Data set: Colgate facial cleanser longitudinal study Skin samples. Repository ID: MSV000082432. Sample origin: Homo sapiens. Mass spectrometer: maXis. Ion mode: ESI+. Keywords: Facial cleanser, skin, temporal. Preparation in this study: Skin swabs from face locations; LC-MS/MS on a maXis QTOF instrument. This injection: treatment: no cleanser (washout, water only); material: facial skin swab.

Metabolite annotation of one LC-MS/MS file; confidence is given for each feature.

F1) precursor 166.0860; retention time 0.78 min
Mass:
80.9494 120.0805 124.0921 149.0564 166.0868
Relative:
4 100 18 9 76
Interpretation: C9H12NO2+; most likely C9H11NO2 as [M+H]+. No structure assigned. Confidence 0.98.
Peak assignments: 120.0805: C8H10N+ (loss of CH2O2) | 166.0868: precursor
Chance of each structure for C9H11NO2 [M+H]+: Phenylalanine, NC(Cc1ccccc1)C(=O)O, p=36% | other, p=64%

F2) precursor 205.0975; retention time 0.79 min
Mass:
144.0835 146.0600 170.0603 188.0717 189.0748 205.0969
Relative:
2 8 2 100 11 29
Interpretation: Ion formula C11H13N2O2+; adduct and structure open. Likely class: Indoles and derivatives. Confidence 1.00.
Peak assignments: 146.0600: C9H8NO+ (loss of C2H5NO) | 188.0717: C11H10NO2+ (loss of NH3) | 205.0969: precursor

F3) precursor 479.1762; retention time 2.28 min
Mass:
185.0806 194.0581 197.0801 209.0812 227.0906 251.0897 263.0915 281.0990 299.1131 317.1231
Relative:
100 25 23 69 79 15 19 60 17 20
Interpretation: Tentative: Kelampayoside A (C20H30O13, [M+H]+), COc1cc(OC2OC(COC3OCC(O)(CO)C3O)C(O)C(O)C2O)cc(OC)c1OC, or a close isomer. Alternative with the same formula: 2-[(3,4,5-trihydroxyoxan-2-yl)oxymethyl]-6-(3,4,5-trimethoxyphenoxy)oxane-3,4,5-triol (COc1cc(OC2OC(COC3OCC(O)C(O)C3O)C(O)C(O)C2O)cc(OC)c1OC). Compound class: Organooxygen compounds.
Peak assignments: 185.0806: C9H13O4+ | 197.0801: C10H13O4+ | 209.0812: C11H13O4+ | 227.0906: C11H15O5+ | 251.0897: C13H15O5+ | 263.0915: C14H15O5+ | 299.1131: C14H19O7+

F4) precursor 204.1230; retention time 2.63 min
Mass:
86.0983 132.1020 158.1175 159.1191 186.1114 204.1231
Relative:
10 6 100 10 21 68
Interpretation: Ion formula C9H18NO4+; adduct and structure open. Likely class: Carboxylic acids and derivatives. Confidence 0.92.
Peak assignments: 132.1020: C6H14NO2+ (loss of C3H4O2) | 158.1175: C8H16NO2+ (loss of CH2O2) | 186.1114: C9H16NO3+ (loss of H2O) | 204.1231: precursor

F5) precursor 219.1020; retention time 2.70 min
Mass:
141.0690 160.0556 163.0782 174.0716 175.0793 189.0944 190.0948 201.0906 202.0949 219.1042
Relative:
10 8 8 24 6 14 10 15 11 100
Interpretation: Not annotated.

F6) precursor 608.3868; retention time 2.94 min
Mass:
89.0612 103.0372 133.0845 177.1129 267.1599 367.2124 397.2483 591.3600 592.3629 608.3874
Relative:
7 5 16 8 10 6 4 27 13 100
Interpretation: Best structure, with high confidence: HO-PEG13-OH, OCCOCCOCCOCCOCCOCCOCCOCCOCCOCCOCCOCCOCCO (C26H54O14, [M+NH4]+). Likely class: Organooxygen compounds. Confidence 1.00.
Peak assignments: 133.0845: C6H13O3+ (*CCOCCOCCO) | 177.1129: C8H17O4+ (*CCOCCOCCOCCO) | 267.1599: C15H23O4+ | 591.3600: C26H55O14+ (loss of NH3) | 608.3874: precursor
Chance of each structure for C26H54O14 [M+NH4]+: HO-PEG13-OH, OCCOCCOCCOCCOCCOCCOCCOCCOCCOCCOCCOCCOCCO, p=100% | other, p=0%

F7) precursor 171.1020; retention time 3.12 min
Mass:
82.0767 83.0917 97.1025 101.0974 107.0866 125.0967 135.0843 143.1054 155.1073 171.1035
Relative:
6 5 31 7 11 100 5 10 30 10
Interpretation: Ion formula C9H15O3+; adduct and structure open. Confidence 0.98.
Peak assignments: 107.0866: C8H11+ (loss of CH2O2 + H2O) | 125.0967: C8H13O+ (loss of CH2O2) | 143.1054: C8H15O2+ (loss of CO)
Chance of each structure for C9H14O3 [M+H]+: 3-butyl-3-methyloxolane-2,5-dione, CCCCC1(C)CC(=O)OC1=O, p=5% | 3,3,4,4-tetramethyloxane-2,6-dione, CC1(C)CC(=O)OC(=O)C1(C)C, p=5% | 3-methyl-3-propyloxane-2,6-dione, CCCC1(C)CCC(=O)OC1=O, p=3% | other, p=87%

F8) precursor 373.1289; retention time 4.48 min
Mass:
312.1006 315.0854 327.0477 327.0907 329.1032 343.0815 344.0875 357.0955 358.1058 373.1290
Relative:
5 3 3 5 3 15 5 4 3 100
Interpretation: C20H21O7+; most likely C20H20O7 as [M+H]+. No structure assigned. Likely class: Flavonoids. Confidence 0.90.
Peak assignments: 315.0854: C17H15O6+ (loss of C3H6O) | 329.1032: C18H17O6+ (loss of C2H4O) | 343.0815: C18H15O7+ (loss of C2H6) | 357.0955: C19H17O7+ (loss of CH4) | 373.1290: precursor
Chance of each structure for C20H20O7 [M+H]+: Quercetin Pentamethyl Ether, COc1cc(OC)c2c(=O)c(OC)c(-c3ccc(OC)c(OC)c3)oc2c1, p=7% | 2-(2,4-dimethoxyphenyl)-3,5,7-trimethoxychromen-4-one, COc1ccc(-c2oc3cc(OC)cc(OC)c3c(=O)c2OC)c(OC)c1, p=5% | other, p=88%
